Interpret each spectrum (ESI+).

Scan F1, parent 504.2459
strong (>30%): 155.0816 [C7H11N2O2+] 226.1188 [C10H16N3O3+] 373.1873 [C19H25N4O4+] 345.1924 504.2456 [C24H34N5O7+ (precursor)] 120.0808 [C8H10N+] 132.0655 [C5H10NO3+] 302.1494 [C16H20N3O3+] 217.1338 [C13H17N2O+]
medium (5-30%): 245.1285 [C14H17N2O2+] 357.1767 [C15H25N4O6+] 198.1237 [C9H16N3O2+] 203.1025 [C8H15N2O4+] 127.0862 [C6H11N2O+] 86.0599 [C4H8NO+]
weak (<5%): 284.1400 [C16H18N3O2+] 270.1092 243.1495
Call: Ion C24H34N5O7+, likely [M+H]+ of C24H33N5O7; structure open. Eluted at 1.9 min.
Chance of each structure for C24H33N5O7 [M+H]+: CC(NC(=O)CNC(=O)C1CCCN1C(=O)C(N)Cc1ccccc1)C(=O)N1CC(O)CC1C(=O)O (in silico) 0.15 | other 0.85

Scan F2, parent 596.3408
strong (>30%): 169.1336 [C9H17N2O+] 155.0815 [C7H11N2O2+] 596.3403 [C27H46N7O8+ (precursor)] 187.1078 [C8H15N2O3+] 410.2399 [C19H32N5O5+] 254.1499 [C12H20N3O3+] 244.1293 [C10H18N3O4+] 325.2234 127.0866 [C6H11N2O+]
medium (5-30%): 440.2504 [C20H34N5O6+] 382.2451 226.1551 [C11H20N3O2+] 353.2191 [C17H29N4O4+] 197.1284 [C10H17N2O2+] 311.1707 209.1284 [C11H17N2O2+] 497.2723 [C22H37N6O7+] 172.1082 [C7H14N3O2+]
Call: Ion C27H46N7O8+, likely [M+H]+ of C27H45N7O8; structure open. Likely class: Polypeptides. Eluted at 1.9 min.
Chance of each structure for C27H45N7O8 [M+H]+: CC(NC(=O)C1CCCN1C(=O)CNC(=O)C(NC(=O)C1CCCN1C(=O)CNC(=O)C(N)C(C)C)C(C)C)C(=O)O (in silico) 0.13 | other 0.87

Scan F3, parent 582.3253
strong (>30%): 155.0816 [C7H11N2O2+] 127.0866 [C6H11N2O+] 582.3248 [C26H44N7O8+ (precursor)] 272.1603 [C12H22N3O4+] 169.1336 [C9H17N2O+] 329.1818 [C14H25N4O5+] 254.1499 [C12H20N3O3+]
medium (5-30%): 197.1284 [C10H17N2O2+] 507.2919 [C24H39N6O6+] 226.1553 [C11H20N3O2+] 236.1395 [C12H18N3O2+] 311.1710 175.1079 [C7H15N2O3+] 479.2986 [C23H39N6O5+] 181.1335 [C10H17N2O+] 209.1286 [C11H17N2O2+] 283.1769 [C13H23N4O3+] 212.1037 [C9H14N3O3+]
Call: Ion formula C26H44N7O8+; adduct and structure open. Another ion of the same compound would help confirm this. Eluted at 1.9 min.

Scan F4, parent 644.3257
strong (>30%): 189.0870 [C7H13N2O4+] 187.0714 [C7H11N2O4+] 456.2455 255.1338 [C12H19N2O4+] 428.2502 86.0965 [C5H12N+]
medium (5-30%): 227.1392 [C11H19N2O3+] 86.0602 [C4H8NO+] 286.1396 [C12H20N3O5+] 343.1617 438.2344 357.1770 143.1179 [C7H15N2O+] 171.1129 [C8H15N2O2+] 354.2025 159.0766 [C6H11N2O3+] 410.2400 244.0928 [C9H14N3O5+]
Call: Ion C27H46N7O11+, likely [M+H]+ of C27H45N7O11; structure open. Eluted at 1.9 min.

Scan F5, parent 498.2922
strong (>30%): 215.1392 [C10H19N2O3+] 498.2922 [C23H40N5O7+ (precursor)] 385.2079 [C17H29N4O6+]
medium (5-30%): 155.0816 [C7H11N2O2+] 127.0866 [C6H11N2O+] 272.1612 [C12H22N3O4+] 86.0601 [C4H8NO+] 171.0763 [C7H11N2O3+] 86.0965 [C5H12N+] 227.1387 [C11H19N2O3+] 199.1442 [C10H19N2O2+]
weak (<5%): 169.1333 [C9H17N2O+] 143.0810 142.0505 399.9169 245.8851 96.0620
Call: Ion C23H40N5O7+, likely [M+H]+ of C23H39N5O7; structure open. Eluted at 1.9 min.

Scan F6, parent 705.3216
strong (>30%): 260.1241 [C10H18N3O5+] 171.0765 [C7H11N2O3+] 86.0602 [C4H8NO+] 188.1030 [C7H14N3O3+]
medium (5-30%): 143.0815 [C6H11N2O2+] 446.2033 577.2615 [C26H37N6O9+] 120.0808 [C8H10N+] 418.2087 318.1447 [C16H20N3O4+] 290.1495 [C15H20N3O3+] 203.1182 [C12H15N2O+] 299.1347 147.0763 [C5H11N2O3+] 215.1399 [C10H19N2O3+]
weak (<5%): 407.1926 231.1119 242.1131
Call: Ion C31H45N8O11+, likely [M+H]+ of C31H44N8O11; structure open. Eluted at 1.9 min.

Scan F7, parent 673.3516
strong (>30%): 171.0765 [C7H11N2O3+] 503.2454 [C20H35N6O9+] 270.1448 [C12H20N3O4+]
medium (5-30%): 242.1500 [C11H20N3O3+] 188.1029 [C7H14N3O3+] 86.0602 [C4H8NO+] 341.1821 143.0815 [C6H11N2O2+] 440.2501 412.2568 [C19H34N5O5+] 313.1869 511.2859 143.1179 [C7H15N2O+] 483.2928 370.2085 485.2351 [C20H33N6O8+] 327.1667 86.0966 [C5H12N+]
Call: Ion C28H49N8O11+, likely [M+H]+ of C28H48N8O11; structure open. Eluted at 1.9 min.

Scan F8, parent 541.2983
strong (>30%): 229.1548 [C11H21N2O3+] 127.0866 [C6H11N2O+] 541.2980 [C24H41N6O8+ (precursor)] 155.0816 [C7H11N2O2+]
medium (5-30%): 286.1760 [C13H24N3O4+] 238.1187 [C11H16N3O3+] 256.1292 [C11H18N3O4+] 295.1400 313.1501 [C13H21N4O5+] 220.1083 [C11H14N3O2+] 194.0924 [C9H12N3O2+] 523.2883 [C24H39N6O7+] 369.2136 [C17H29N4O5+] 183.1496 [C10H19N2O+] 210.1239 [C10H16N3O2+] 181.0974 [C9H13N2O2+] 86.0965 [C5H12N+]
weak (<5%): 269.1242
Call: Ion C24H41N6O8+, likely [M+H]+ of C24H40N6O8; structure open. Eluted at 1.9 min.

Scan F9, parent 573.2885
strong (>30%): 417.1983 [C17H29N4O8+] 86.0602 [C4H8NO+] 286.1033 [C11H16N3O6+] 143.0815 [C6H11N2O2+]
medium (5-30%): 171.0765 [C7H11N2O3+] 86.0966 [C5H12N+] 132.0656 [C5H10NO3+] 132.1019 [C6H14NO2+] 214.1190 [C9H16N3O3+] 247.1288 [C10H19N2O5+] 304.1133 129.1022 [C6H13N2O+]
weak (<5%): 201.1227 371.1922 292.3181
Call: Ion C24H41N6O10+, likely [M+H]+ of C24H40N6O10; structure open. Likely class: Carboxylic acids and derivatives. Eluted at 1.9 min.

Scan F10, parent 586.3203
strong (>30%): 171.0764 [C7H11N2O3+] 270.1447 [C12H20N3O4+] 416.2140 [C17H30N5O7+]
medium (5-30%): 242.1499 [C11H20N3O3+] 86.0601 [C4H8NO+] 143.0816 [C6H11N2O2+] 341.1822 188.1030 [C7H14N3O3+] 440.2503 [C20H34N5O6+] 143.1179 [C7H15N2O+] 412.2565 [C19H34N5O5+] 313.1863 171.1122 [C8H15N2O2+] 86.0965 [C5H12N+] 147.0764 [C5H11N2O3+]
weak (<5%): 483.2928 [C22H39N6O6+] 327.1662 511.2879 [C23H39N6O7+]
Call: Ion C25H44N7O9+, likely [M+H]+ of C25H43N7O9; structure open. Eluted at 1.9 min.

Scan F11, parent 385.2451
strong (>30%): 215.1393 [C10H19N2O3+]
medium (5-30%): 272.1604 [C12H22N3O4+] 155.0816 [C7H11N2O2+] 127.0866 [C6H11N2O+] 86.0966 [C5H12N+] 169.1336 [C9H17N2O+]
weak (<5%): 385.2448 [C18H33N4O5+ (precursor)] 171.1130
Call: Ion C18H33N4O5+, likely [M+H]+ of C18H32N4O5; structure open. Likely class: Polypeptides. Eluted at 1.9 min.
Chance of each structure for C18H32N4O5 [M+H]+: CCC(C)C(N)C(=O)NCC(=O)N1CCCC1C(=O)NC(C(=O)O)C(C)C (in silico) 0.11 | CC(C)CC(N)C(=O)NCC(=O)N1CCCC1C(=O)NC(C(=O)O)C(C)C (in silico) 0.11 | other 0.78

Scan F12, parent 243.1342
strong (>30%): 86.0965 [C5H12N+] 132.1019 [C6H14NO2+] 84.0445 [C4H6NO+] 197.1284 [C10H17N2O2+]
medium (5-30%): 243.1339 [C11H19N2O4+ (precursor)] 129.0658 [C5H9N2O2+] 141.0658 [C6H9N2O2+]
weak (<5%): 225.1236
Call: Ion C11H19N2O4+, likely [M+H]+ of C11H18N2O4; structure open. Likely class: Carboxylic acids and derivatives. Eluted at 1.9 min.
Chance of each structure for C11H18N2O4 [M+H]+: 3-(5-butan-2-yl-3,6-dioxopiperazin-2-yl)propanoic acid, CCC(C)C1NC(=O)C(CCC(=O)O)NC1=O 0.07 | PyroglutamylIsoleucine, CCC(C)C(NC(=O)C1CCC(=O)N1)C(=O)O 0.06 | Pyroglutamylleucine, CC(C)CC(NC(=O)C1CCC(=O)N1)C(=O)O 0.05 | other 0.82

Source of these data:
Organism or sample type: Pseudomonas sp. 1606
MS platform: Q Exactive
Preparation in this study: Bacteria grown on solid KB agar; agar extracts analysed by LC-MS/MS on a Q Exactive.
Time: 24 h
Project: Pseud Bac interaction
Tags: Bacterial interactions
